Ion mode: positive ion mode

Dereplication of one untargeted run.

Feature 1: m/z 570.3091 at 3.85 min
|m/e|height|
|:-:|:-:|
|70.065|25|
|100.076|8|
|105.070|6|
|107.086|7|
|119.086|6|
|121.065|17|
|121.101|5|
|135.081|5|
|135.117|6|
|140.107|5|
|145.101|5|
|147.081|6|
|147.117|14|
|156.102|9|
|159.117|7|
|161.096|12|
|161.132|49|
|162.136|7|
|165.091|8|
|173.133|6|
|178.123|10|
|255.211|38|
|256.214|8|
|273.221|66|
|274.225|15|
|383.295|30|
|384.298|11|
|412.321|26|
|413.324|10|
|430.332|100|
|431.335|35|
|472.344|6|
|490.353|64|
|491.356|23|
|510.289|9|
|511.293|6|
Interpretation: Ion C29H48NO8S+, likely [M+H]+ of C29H47NO8S; structure open.
Peaks: 510.289: C27H44NO6S+ (loss of C2H4O2) | 490.353: C29H48NO5+ (loss of SO3) | 472.344: C29H46NO4+ (loss of H2O4S) | 430.332: C27H44NO3+ | 412.321: C27H42NO2+ | 383.295: C26H39O2+ | 273.221: C19H29O+ | 255.211: C19H27+ | 178.123: C11H16NO+ | 173.133: C13H17+ | 165.091: C10H13O2+ | 161.132: C12H17+ | 161.096: C11H13O+ | 159.117: C12H15+ | 156.102: C8H14NO2+ | 147.117: C11H15+ | 147.081: C10H11O+ | 145.101: C11H13+ | 140.107: C8H14NO+ | 135.117: C10H15+ | 135.081: C9H11O+ | 121.101: C9H13+ | 121.065: C8H9O+ | 119.086: C9H11+ | 107.086: C8H11+ | 105.070: C8H9+ | 100.076: C5H10NO+ | 70.065: C4H8N+

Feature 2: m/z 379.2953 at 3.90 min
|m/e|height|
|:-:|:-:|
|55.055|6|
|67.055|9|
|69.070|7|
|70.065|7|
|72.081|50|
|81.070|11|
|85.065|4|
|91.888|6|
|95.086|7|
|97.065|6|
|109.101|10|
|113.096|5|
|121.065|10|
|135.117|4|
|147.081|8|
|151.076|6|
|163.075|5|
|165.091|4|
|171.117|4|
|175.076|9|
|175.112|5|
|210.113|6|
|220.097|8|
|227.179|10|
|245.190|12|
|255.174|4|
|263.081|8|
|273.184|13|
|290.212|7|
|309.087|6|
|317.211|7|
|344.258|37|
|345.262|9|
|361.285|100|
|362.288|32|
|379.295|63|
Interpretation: Ion C22H39N2O3+, likely [M+H]+ of C22H38N2O3; structure open.
Peaks: 379.295: C22H39N2O3+ precursor | 361.285: C22H37N2O2+ (loss of H2O) | 344.258: C22H34NO2+ (loss of H2O + NH3) | 290.212: C18H28NO2+ (loss of C4H11NO) | 245.190: C17H25O+ | 210.113: C11H16NO3+ | 175.112: C12H15O+ | 175.076: C11H11O2+ | 171.117: C13H15+ | 165.091: C10H13O2+ | 163.075: C10H11O2+ | 151.076: C9H11O2+ | 147.081: C10H11O+ | 135.117: C10H15+ | 121.065: C8H9O+ | 113.096: C7H13O+ | 109.101: C8H13+ | 97.065: C6H9O+ | 95.086: C7H11+ | 85.065: C5H9O+ | 81.070: C6H9+ | 72.081: C4H10N+ | 70.065: C4H8N+ | 69.070: C5H9+ | 67.055: C5H7+ | 55.055: C4H7+

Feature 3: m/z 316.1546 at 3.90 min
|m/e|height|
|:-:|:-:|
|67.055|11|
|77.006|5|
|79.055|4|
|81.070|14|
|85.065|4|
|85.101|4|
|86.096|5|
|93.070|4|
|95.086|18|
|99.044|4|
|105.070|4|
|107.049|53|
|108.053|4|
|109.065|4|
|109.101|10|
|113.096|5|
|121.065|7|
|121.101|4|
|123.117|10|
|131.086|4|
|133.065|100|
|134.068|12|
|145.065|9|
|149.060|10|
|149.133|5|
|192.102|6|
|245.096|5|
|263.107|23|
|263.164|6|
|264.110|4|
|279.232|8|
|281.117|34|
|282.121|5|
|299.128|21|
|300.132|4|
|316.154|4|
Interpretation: Tentative: Enterolactone (C18H18O4, [M+NH4]+), c1ccc(CC2C(=O)OCC2Cc2cccc(O)c2)cc1O, or a close isomer.
Peaks: 316.154: C18H22NO4+ precursor | 299.128: C18H19O4+ (loss of NH3) | 281.117: C18H17O3+ (loss of H2O + NH3) | 263.107: C18H15O2+ (loss of 2 H2O + NH3) | 245.096: C18H13O+ (loss of H9NO3) | 149.060: C9H9O2+ | 145.065: C10H9O+ | 133.065: C9H9O+ | 121.065: C8H9O+ | 109.065: C7H9O+ | 107.049: C7H7O+ | 105.070: C8H9+

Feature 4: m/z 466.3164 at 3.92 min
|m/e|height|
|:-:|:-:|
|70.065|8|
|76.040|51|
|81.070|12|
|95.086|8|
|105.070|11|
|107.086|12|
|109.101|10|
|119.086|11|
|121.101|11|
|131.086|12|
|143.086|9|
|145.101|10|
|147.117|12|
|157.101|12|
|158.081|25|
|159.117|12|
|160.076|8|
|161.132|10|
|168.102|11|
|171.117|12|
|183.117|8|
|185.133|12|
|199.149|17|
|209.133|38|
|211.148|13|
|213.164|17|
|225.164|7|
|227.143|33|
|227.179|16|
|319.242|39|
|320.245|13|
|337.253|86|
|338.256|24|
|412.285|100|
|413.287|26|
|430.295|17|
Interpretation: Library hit: glycocholic acid; C26H43NO6; [M+H]+; CC(CCC(=O)NCC(=O)O)C1CCC2C3C(O)CC4CC(O)CCC4(C)C3CC(O)C12C.
Peaks: 430.295: C26H40NO4+ (loss of 2 H2O) | 412.285: C26H38NO3+ (loss of 3 H2O) | 337.253: C24H33O+ | 319.242: C24H31+ | 227.179: C17H23+ | 227.143: C16H19O+ | 225.164: C17H21+ | 213.164: C16H21+ | 211.148: C16H19+ | 209.133: C16H17+ | 199.149: C15H19+ | 185.133: C14H17+ | 183.117: C14H15+ | 171.117: C13H15+ | 161.132: C12H17+ | 159.117: C12H15+ | 158.081: C7H12NO3+ (piece *C(C)CCC(=O)NCC(=O)O) | 157.101: C12H13+ | 147.117: C11H15+ | 145.101: C11H13+ | 143.086: C11H11+ | 131.086: C10H11+ | 121.101: C9H13+ | 119.086: C9H11+ | 109.101: C8H13+ | 107.086: C8H11+ | 105.070: C8H9+ | 95.086: C7H11+ | 81.070: C6H9+ | 76.040: C2H6NO2+

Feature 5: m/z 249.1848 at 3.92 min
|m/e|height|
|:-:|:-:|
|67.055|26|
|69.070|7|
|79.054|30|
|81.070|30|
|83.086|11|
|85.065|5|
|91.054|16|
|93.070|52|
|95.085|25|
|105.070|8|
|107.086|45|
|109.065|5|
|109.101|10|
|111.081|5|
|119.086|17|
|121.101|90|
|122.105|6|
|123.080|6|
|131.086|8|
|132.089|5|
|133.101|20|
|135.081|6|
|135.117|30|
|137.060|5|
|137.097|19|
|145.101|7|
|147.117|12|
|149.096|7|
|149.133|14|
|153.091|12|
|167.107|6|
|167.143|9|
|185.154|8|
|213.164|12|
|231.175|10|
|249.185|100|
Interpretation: Composition C16H25O2+; not identified further.
Peaks: 249.185: C16H25O2+ precursor | 231.175: C16H23O+ (loss of H2O) | 213.164: C16H21+ (loss of 2 H2O) | 185.154: C11H21O2+ (loss of C5H4) | 167.143: C11H19O+ (loss of C5H6O) | 167.107: C10H15O2+ (loss of C6H10) | 153.091: C9H13O2+ (loss of C7H12) | 149.133: C11H17+ | 149.096: C10H13O+ | 147.117: C11H15+ | 145.101: C11H13+ | 137.097: C9H13O+ | 137.060: C8H9O2+ | 135.117: C10H15+ | 135.081: C9H11O+ | 133.101: C10H13+ | 131.086: C10H11+ | 123.080: C8H11O+ | 121.101: C9H13+ | 119.086: C9H11+ | 111.081: C7H11O+ | 109.101: C8H13+ | 109.065: C7H9O+ | 107.086: C8H11+ | 105.070: C8H9+ | 95.085: C7H11+ | 93.070: C7H9+ | 91.054: C7H7+ | 85.065: C5H9O+ | 83.086: C6H11+ | 81.070: C6H9+ | 79.054: C6H7+ | 69.070: C5H9+ | 67.055: C5H7+

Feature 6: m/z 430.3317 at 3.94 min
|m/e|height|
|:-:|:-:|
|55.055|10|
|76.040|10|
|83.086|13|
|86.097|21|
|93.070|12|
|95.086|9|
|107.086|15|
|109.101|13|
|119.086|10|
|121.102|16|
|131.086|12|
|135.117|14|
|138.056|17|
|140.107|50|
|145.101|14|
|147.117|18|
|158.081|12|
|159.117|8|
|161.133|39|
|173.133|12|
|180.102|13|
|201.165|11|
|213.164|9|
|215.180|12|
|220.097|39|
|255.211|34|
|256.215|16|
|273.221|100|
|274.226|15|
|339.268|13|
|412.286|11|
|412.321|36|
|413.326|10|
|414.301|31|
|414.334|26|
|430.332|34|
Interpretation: Composition C27H44NO3+; not identified further.
Peaks: 430.332: C27H44NO3+ precursor | 414.301: C26H40NO3+ (loss of CH4) | 412.321: C27H42NO2+ (loss of H2O) | 339.268: C24H35O+ (loss of C3H9NO2) | 273.221: C19H29O+ | 255.211: C19H27+ | 220.097: C12H14NO3+ | 215.180: C16H23+ | 213.164: C16H21+ | 201.165: C15H21+ | 180.102: C10H14NO2+ | 173.133: C13H17+ | 161.133: C12H17+ | 159.117: C12H15+ | 158.081: C7H12NO3+ | 147.117: C11H15+ | 145.101: C11H13+ | 140.107: C8H14NO+ | 138.056: C7H8NO2+ | 135.117: C10H15+ | 131.086: C10H11+ | 121.102: C9H13+ | 119.086: C9H11+ | 109.101: C8H13+ | 107.086: C8H11+ | 95.086: C7H11+ | 93.070: C7H9+ | 86.097: C5H12N+ | 83.086: C6H11+ | 76.040: C2H6NO2+ | 55.055: C4H7+

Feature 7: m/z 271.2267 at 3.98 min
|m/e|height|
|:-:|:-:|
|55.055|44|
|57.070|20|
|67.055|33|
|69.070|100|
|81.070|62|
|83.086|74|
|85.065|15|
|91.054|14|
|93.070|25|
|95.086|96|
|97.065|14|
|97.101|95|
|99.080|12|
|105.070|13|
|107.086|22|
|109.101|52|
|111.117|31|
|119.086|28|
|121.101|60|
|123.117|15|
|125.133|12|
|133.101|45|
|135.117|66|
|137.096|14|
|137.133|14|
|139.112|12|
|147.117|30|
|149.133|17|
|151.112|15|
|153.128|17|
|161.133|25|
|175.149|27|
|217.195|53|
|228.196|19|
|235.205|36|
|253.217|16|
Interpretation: Level 3: related to the [M+H]+ ion of Nephrosteranic acid, CCCCCCCCCCCC1OC(=O)C(C)C1C(=O)O, with -CO (-27.9949 Da). So [M+H]+ of C16H30O3. The scaffold is a hypothesis.
Peaks: 253.217: C16H29O2+ (loss of H2O) | 235.205: C16H27O+ (loss of 2 H2O) | 217.195: C16H25+ (loss of 3 H2O) | 175.149: C13H19+ (loss of C3H12O3) | 149.133: C11H17+ | 147.117: C11H15+ | 137.133: C10H17+ | 137.096: C9H13O+ | 135.117: C10H15+ | 133.101: C10H13+ | 123.117: C9H15+ | 121.101: C9H13+ | 119.086: C9H11+ | 109.101: C8H13+ | 107.086: C8H11+ | 105.070: C8H9+ | 97.101: C7H13+ | 97.065: C6H9O+ | 95.086: C7H11+ | 93.070: C7H9+ | 91.054: C7H7+ | 83.086: C6H11+ | 81.070: C6H9+ | 69.070: C5H9+ | 67.055: C5H7+ | 57.070: C4H9+ | 55.055: C4H7+

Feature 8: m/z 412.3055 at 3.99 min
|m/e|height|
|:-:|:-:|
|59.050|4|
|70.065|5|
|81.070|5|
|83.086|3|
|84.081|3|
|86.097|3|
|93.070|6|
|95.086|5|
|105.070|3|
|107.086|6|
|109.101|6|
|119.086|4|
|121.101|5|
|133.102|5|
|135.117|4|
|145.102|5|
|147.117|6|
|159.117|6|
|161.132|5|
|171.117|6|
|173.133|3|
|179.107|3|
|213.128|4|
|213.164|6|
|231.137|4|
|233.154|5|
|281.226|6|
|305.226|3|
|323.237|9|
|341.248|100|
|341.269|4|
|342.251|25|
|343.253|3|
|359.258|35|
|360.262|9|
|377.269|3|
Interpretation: Composition C23H42NO5+; not identified further.
Peaks: 359.258: C23H35O3+ (loss of 2 H2O + NH3) | 341.248: C23H33O2+ (loss of H9NO3) | 323.237: C23H31O+ (loss of H11NO4) | 281.226: C21H29+ | 213.164: C16H21+ | 213.128: C15H17O+ | 171.117: C13H15+ | 161.132: C12H17+ | 159.117: C12H15+ | 147.117: C11H15+ | 145.102: C11H13+ | 135.117: C10H15+ | 133.102: C10H13+ | 121.101: C9H13+ | 109.101: C8H13+ | 107.086: C8H11+ | 95.086: C7H11+ | 93.070: C7H9+ | 81.070: C6H9+

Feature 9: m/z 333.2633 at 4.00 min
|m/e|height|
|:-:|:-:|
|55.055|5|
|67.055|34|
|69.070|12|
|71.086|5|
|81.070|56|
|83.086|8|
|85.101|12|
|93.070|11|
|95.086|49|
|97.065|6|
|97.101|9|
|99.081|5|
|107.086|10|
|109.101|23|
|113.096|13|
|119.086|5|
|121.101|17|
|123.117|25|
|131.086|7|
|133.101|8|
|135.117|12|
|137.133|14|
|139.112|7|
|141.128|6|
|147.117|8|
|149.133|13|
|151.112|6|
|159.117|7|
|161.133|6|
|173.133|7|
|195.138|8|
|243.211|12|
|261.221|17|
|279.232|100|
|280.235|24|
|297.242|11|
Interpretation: Ion C18H37O5+, likely [M+H]+ of C18H36O5; structure open.
Possible structures for C18H36O5 [M+H]+ (probability): CCCCCC(O)C(O)CC(O)CCCCCCCCC(=O)O (in silico): 0.05 | 9,10,13-trihydroxystearic acid, CCCCCC(O)CCC(O)C(O)CCCCCCCC(=O)O: 0.04 | 9,12,13-trihydroxyoctadecanoic acid, CCCCCC(O)C(O)CCC(O)CCCCCCCC(=O)O (in silico): 0.03 | none of these: 0.88
Peaks: 297.242: C18H33O3+ (loss of 2 H2O) | 279.232: C18H31O2+ (loss of 3 H2O) | 261.221: C18H29O+ (loss of H8O4) | 243.211: C18H27+ (loss of H10O5) | 173.133: C13H17+ | 161.133: C12H17+ | 159.117: C12H15+ | 151.112: C10H15O+ | 149.133: C11H17+ | 147.117: C11H15+ | 141.128: C9H17O+ | 139.112: C9H15O+ | 137.133: C10H17+ | 135.117: C10H15+ | 133.101: C10H13+ | 131.086: C10H11+ | 123.117: C9H15+ | 121.101: C9H13+ | 119.086: C9H11+ | 113.096: C7H13O+ | 109.101: C8H13+ | 107.086: C8H11+ | 99.081: C6H11O+ | 97.101: C7H13+ | 97.065: C6H9O+ | 95.086: C7H11+ | 93.070: C7H9+ | 85.101: C6H13+ | 83.086: C6H11+ | 81.070: C6H9+ | 71.086: C5H11+ | 69.070: C5H9+ | 67.055: C5H7+ | 55.055: C4H7+

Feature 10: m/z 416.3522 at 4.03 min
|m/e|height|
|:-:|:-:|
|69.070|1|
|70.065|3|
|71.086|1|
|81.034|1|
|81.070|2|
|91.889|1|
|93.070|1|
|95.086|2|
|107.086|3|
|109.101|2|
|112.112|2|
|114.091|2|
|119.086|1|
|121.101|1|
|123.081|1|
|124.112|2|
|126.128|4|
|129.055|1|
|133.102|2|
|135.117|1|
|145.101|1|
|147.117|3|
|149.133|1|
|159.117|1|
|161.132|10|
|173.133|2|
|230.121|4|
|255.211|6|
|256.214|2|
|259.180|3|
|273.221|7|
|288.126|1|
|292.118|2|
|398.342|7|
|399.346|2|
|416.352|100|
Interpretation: C27H45NO2, [M+H]+: Tomatidine or an isomer (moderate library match). CC1CCC2(NC1)OC1CC3C4CCC5CC(O)CCC5(C)C4CCC3(C)C1C2C.
Peaks: 416.352: C27H46NO2+ precursor | 398.342: C27H44NO+ (loss of H2O) | 273.221: C19H29O+ | 255.211: C19H27+ | 173.133: C13H17+ | 161.132: C12H17+ | 159.117: C12H15+ | 149.133: C11H17+ | 147.117: C11H15+ | 145.101: C11H13+ | 135.117: C10H15+ | 133.102: C10H13+ | 126.128: C8H16N+ | 124.112: C8H14N+ | 121.101: C9H13+ | 119.086: C9H11+ | 114.091: C6H12NO+ | 109.101: C8H13+ | 107.086: C8H11+ | 95.086: C7H11+ | 93.070: C7H9+ | 81.070: C6H9+ | 70.065: C4H8N+ | 69.070: C5H9+

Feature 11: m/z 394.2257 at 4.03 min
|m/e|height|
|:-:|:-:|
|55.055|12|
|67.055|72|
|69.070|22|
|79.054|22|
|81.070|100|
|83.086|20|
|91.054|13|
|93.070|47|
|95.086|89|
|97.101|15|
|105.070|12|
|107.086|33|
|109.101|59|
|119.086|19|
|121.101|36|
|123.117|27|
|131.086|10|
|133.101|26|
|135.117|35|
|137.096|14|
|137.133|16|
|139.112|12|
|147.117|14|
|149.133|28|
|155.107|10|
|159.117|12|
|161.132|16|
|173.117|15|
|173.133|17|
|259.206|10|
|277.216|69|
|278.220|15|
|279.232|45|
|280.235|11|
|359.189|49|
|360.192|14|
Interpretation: Ion C18H36NO6S+, likely [M+NH4]+ of C18H32O6S; structure open. Likely class: Fatty Acyls.
Peaks: 359.189: C18H31O5S+ (loss of H2O + NH3) | 173.133: C13H17+ | 173.117: C9H17O3+ | 161.132: C12H17+ | 159.117: C12H15+ | 155.107: C9H15O2+ | 149.133: C11H17+ | 147.117: C11H15+ | 139.112: C9H15O+ | 137.133: C10H17+ | 137.096: C9H13O+ | 135.117: C10H15+ | 133.101: C10H13+ | 131.086: C10H11+ | 123.117: C9H15+ | 121.101: C9H13+ | 119.086: C9H11+ | 109.101: C8H13+ | 107.086: C8H11+ | 105.070: C8H9+ | 97.101: C7H13+ | 95.086: C7H11+ | 93.070: C7H9+ | 91.054: C7H7+ | 83.086: C6H11+ | 81.070: C6H9+ | 79.054: C6H7+ | 69.070: C5H9+ | 67.055: C5H7+ | 55.055: C4H7+

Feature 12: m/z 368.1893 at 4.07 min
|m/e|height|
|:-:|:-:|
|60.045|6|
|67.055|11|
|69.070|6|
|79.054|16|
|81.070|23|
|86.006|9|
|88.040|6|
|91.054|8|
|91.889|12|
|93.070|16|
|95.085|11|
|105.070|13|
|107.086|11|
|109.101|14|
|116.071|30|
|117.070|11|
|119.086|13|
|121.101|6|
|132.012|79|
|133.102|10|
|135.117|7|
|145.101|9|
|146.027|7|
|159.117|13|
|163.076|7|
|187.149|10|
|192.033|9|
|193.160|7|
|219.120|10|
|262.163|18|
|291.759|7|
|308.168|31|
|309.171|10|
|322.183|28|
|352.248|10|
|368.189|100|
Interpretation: Ion C19H30NO4S+, likely [M+H]+ of C19H29NO4S; structure open.
Peaks: 368.189: C19H30NO4S+ precursor | 322.183: C18H28NO2S+ (loss of CH2O2) | 308.168: C17H26NO2S+ (loss of C2H4O2) | 262.163: C16H24NS+ | 219.120: C14H19S+ | 192.033: C6H10NO4S+ | 187.149: C14H19+ | 163.076: C10H11O2+ | 159.117: C12H15+ | 146.027: C5H8NO2S+ | 145.101: C11H13+ | 135.117: C10H15+ | 133.102: C10H13+ | 132.012: C4H6NO2S+ | 121.101: C9H13+ | 119.086: C9H11+ | 117.070: C9H9+ | 116.071: C5H10NO2+ | 109.101: C8H13+ | 107.086: C8H11+ | 105.070: C8H9+ | 95.085: C7H11+ | 93.070: C7H9+ | 91.054: C7H7+ | 88.040: C3H6NO2+ | 86.006: C3H4NS+ | 81.070: C6H9+ | 79.054: C6H7+ | 69.070: C5H9+ | 67.055: C5H7+ | 60.045: C2H6NO+

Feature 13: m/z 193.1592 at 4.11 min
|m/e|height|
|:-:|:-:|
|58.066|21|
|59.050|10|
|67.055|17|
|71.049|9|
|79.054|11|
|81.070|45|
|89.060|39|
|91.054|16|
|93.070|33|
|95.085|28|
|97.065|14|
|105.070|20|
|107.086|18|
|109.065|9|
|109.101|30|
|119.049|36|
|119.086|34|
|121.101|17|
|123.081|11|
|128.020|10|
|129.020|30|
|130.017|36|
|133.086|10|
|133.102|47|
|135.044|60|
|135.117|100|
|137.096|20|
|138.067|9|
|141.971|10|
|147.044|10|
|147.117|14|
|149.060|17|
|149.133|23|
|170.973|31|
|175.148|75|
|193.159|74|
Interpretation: Composition C13H21O+; not identified further.
Possible structures (probability): Ionone, CC(=O)C=CC1C(C)=CCCC1(C)C as [M+H]+: 0.14 | 4-(6,6-dimethyl-2-bicyclo[3.1.1]hept-2-enyl)butan-2-one, CC(=O)CCC1=CCC2CC1C2(C)C as [M+H]+: 0.03 | C=C1CCC(O)C(C)(C)C1CCC(C)=O as [M+H-H2O]+: 0.03 | none of these: 0.80
Peaks: 193.159: C13H21O+ precursor | 175.148: C13H19+ (loss of H2O) | 149.133: C11H17+ (loss of C2H4O) | 147.117: C11H15+ (loss of C2H6O) | 137.096: C9H13O+ (loss of C4H8) | 135.117: C10H15+ (loss of C3H6O) | 133.102: C10H13+ (loss of C3H8O) | 123.081: C8H11O+ (loss of C5H10) | 121.101: C9H13+ (loss of C4H8O) | 119.086: C9H11+ (loss of C4H10O) | 109.101: C8H13+ (loss of C5H8O) | 109.065: C7H9O+ (loss of C6H12) | 107.086: C8H11+ (loss of C5H10O) | 105.070: C8H9+ (loss of C5H12O) | 97.065: C6H9O+ (loss of C7H12) | 95.085: C7H11+ (loss of C6H10O) | 93.070: C7H9+ | 91.054: C7H7+ | 81.070: C6H9+ | 79.054: C6H7+ | 71.049: C4H7O+ | 67.055: C5H7+ | 59.050: C3H7O+

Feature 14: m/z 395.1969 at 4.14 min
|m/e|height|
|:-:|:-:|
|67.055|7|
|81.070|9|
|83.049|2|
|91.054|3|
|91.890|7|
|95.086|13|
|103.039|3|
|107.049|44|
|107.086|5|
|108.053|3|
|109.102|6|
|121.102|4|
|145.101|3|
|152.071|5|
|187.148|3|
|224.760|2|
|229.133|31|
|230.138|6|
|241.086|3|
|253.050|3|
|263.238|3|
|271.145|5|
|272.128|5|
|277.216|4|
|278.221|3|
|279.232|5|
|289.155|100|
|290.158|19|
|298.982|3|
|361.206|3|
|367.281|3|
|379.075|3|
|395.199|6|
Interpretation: Ion C23H27N2O4+, likely [M+H]+ of C23H26N2O4; structure open.
Peaks: 395.199: C23H27N2O4+ precursor | 289.155: C16H21N2O3+ | 272.128: C16H18NO3+ | 271.145: C16H19N2O2+ | 229.133: C14H17N2O+ | 152.071: C8H10NO2+ | 121.102: C9H13+ | 109.102: C8H13+ | 107.086: C8H11+ | 107.049: C7H7O+ | 95.086: C7H11+ | 81.070: C6H9+ | 67.055: C5H7+

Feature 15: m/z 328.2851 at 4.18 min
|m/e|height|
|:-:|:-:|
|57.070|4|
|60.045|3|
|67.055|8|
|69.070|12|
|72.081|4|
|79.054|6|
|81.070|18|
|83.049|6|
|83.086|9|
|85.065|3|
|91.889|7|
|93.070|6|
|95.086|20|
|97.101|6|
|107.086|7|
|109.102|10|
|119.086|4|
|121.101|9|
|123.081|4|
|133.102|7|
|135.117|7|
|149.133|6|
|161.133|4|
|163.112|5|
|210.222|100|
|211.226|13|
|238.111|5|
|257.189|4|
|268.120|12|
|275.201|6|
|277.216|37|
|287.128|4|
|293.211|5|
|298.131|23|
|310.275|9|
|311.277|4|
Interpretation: Composition C19H38NO3+; not identified further.
Peaks: 310.275: C19H36NO2+ (loss of H2O) | 210.222: C14H28N+ | 163.112: C11H15O+ | 161.133: C12H17+ | 149.133: C11H17+ | 135.117: C10H15+ | 133.102: C10H13+ | 121.101: C9H13+ | 119.086: C9H11+ | 109.102: C8H13+ | 107.086: C8H11+ | 97.101: C7H13+ | 95.086: C7H11+ | 93.070: C7H9+ | 83.086: C6H11+ | 83.049: C5H7O+ | 81.070: C6H9+ | 79.054: C6H7+ | 69.070: C5H9+ | 67.055: C5H7+

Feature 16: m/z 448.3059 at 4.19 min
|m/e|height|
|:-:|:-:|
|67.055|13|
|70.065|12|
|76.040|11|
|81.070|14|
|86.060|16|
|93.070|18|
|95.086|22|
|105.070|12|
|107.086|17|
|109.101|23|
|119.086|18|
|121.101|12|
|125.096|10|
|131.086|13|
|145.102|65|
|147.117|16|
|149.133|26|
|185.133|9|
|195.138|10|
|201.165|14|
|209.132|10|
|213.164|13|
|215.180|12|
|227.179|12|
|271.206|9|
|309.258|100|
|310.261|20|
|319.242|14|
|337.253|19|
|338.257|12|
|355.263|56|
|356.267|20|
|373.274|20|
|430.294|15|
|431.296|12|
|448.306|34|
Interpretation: Composition C26H42NO5+; not identified further.
Peaks: 448.306: C26H42NO5+ precursor | 430.294: C26H40NO4+ (loss of H2O) | 373.274: C24H37O3+ (loss of C2H5NO2) | 355.263: C24H35O2+ (loss of C2H7NO3) | 337.253: C24H33O+ | 319.242: C24H31+ | 309.258: C23H33+ | 271.206: C19H27O+ | 227.179: C17H23+ | 215.180: C16H23+ | 213.164: C16H21+ | 209.132: C16H17+ | 201.165: C15H21+ | 195.138: C12H19O2+ | 185.133: C14H17+ | 149.133: C11H17+ | 147.117: C11H15+ | 145.102: C11H13+ | 131.086: C10H11+ | 125.096: C8H13O+ | 121.101: C9H13+ | 119.086: C9H11+ | 109.101: C8H13+ | 107.086: C8H11+ | 105.070: C8H9+ | 95.086: C7H11+ | 93.070: C7H9+ | 86.060: C4H8NO+ | 81.070: C6H9+ | 76.040: C2H6NO2+ | 70.065: C4H8N+ | 67.055: C5H7+

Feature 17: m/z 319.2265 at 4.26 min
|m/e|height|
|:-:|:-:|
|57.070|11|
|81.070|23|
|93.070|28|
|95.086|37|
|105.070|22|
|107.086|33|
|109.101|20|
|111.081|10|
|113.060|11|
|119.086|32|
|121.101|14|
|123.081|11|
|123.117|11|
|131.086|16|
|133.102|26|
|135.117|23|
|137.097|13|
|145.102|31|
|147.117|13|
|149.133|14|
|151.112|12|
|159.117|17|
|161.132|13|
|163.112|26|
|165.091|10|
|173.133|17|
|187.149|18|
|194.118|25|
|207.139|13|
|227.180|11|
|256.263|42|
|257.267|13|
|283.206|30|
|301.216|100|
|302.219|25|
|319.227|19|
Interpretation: Composition C20H31O3+; not identified further.
Possible structures for C20H30O3 [M+H]+ (probability): Steviol, C=C1CC23CCC4C(C)(C(=O)O)CCCC4(C)C2CCC1(O)C3: 0.14 | CC1CCC2(C)C(CO)=CCCC2C1(C)CCC1=COC(=O)C1: 0.03 | none of these: 0.83
Peaks: 319.227: C20H31O3+ precursor | 301.216: C20H29O2+ (loss of H2O) | 283.206: C20H27O+ (loss of 2 H2O) | 227.180: C17H23+ (loss of C3H8O3) | 207.139: C13H19O2+ | 187.149: C14H19+ | 173.133: C13H17+ | 165.091: C10H13O2+ | 163.112: C11H15O+ | 161.132: C12H17+ | 159.117: C12H15+ | 151.112: C10H15O+ | 149.133: C11H17+ | 147.117: C11H15+ | 145.102: C11H13+ | 137.097: C9H13O+ | 135.117: C10H15+ | 133.102: C10H13+ | 131.086: C10H11+ | 123.117: C9H15+ | 123.081: C8H11O+ | 121.101: C9H13+ | 119.086: C9H11+ | 113.060: C6H9O2+ | 111.081: C7H11O+ | 109.101: C8H13+ | 107.086: C8H11+ | 105.070: C8H9+ | 95.086: C7H11+ | 93.070: C7H9+ | 81.070: C6H9+ | 57.070: C4H9+

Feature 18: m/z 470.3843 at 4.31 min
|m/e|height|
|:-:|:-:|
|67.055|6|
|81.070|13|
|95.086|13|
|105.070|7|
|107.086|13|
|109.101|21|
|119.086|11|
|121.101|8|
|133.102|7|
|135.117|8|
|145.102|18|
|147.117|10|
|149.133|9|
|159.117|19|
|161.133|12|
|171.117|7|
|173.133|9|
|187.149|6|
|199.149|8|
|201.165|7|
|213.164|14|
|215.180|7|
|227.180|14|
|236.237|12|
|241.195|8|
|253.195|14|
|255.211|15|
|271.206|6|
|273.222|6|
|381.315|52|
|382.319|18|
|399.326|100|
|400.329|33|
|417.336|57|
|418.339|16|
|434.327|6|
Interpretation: Ion C27H52NO5+, likely [M+NH4]+ of C27H48O5; structure open.
Possible structures for C27H48O5 [M+NH4]+ (probability): 5beta-Bufol, CC(CCCC(C)(O)CO)C1CCC2C3C(O)CC4CC(O)CCC4(C)C3CC(O)C12C: 0.14 | 5b-Cholestane-3a,7a,12a,24,25-pentol, CC(CCC(O)C(C)(C)O)C1CCC2C3C(O)CC4CC(O)CCC4(C)C3CC(O)C12C: 0.08 | 5b-Cholestane-3a,7a,12a,23R,25-pentol, CC(CC(O)CC(C)(C)O)C1CCC2C3C(O)CC4CC(O)CCC4(C)C3CC(O)C12C: 0.05 | 5beta-cholestane-3alpha,7alpha,12alpha,24,26-pentol, CC(CO)C(O)CCC(C)C1CCC2C3C(O)CC4CC(O)CCC4(C)C3CC(O)C12C: 0.04 | none of these: 0.69
Peaks: 417.336: C27H45O3+ (loss of 2 H2O + NH3) | 399.326: C27H43O2+ (loss of H9NO3) | 381.315: C27H41O+ (loss of H11NO4) | 255.211: C19H27+ | 253.195: C19H25+ | 241.195: C18H25+ | 236.237: C16H30N+ | 227.180: C17H23+ | 215.180: C16H23+ | 213.164: C16H21+ | 201.165: C15H21+ | 199.149: C15H19+ | 187.149: C14H19+ | 173.133: C13H17+ | 171.117: C13H15+ | 161.133: C12H17+ | 159.117: C12H15+ | 149.133: C11H17+ | 147.117: C11H15+ | 145.102: C11H13+ | 135.117: C10H15+ | 133.102: C10H13+ | 121.101: C9H13+ | 119.086: C9H11+ | 109.101: C8H13+ | 107.086: C8H11+ | 105.070: C8H9+ | 95.086: C7H11+ | 81.070: C6H9+ | 67.055: C5H7+
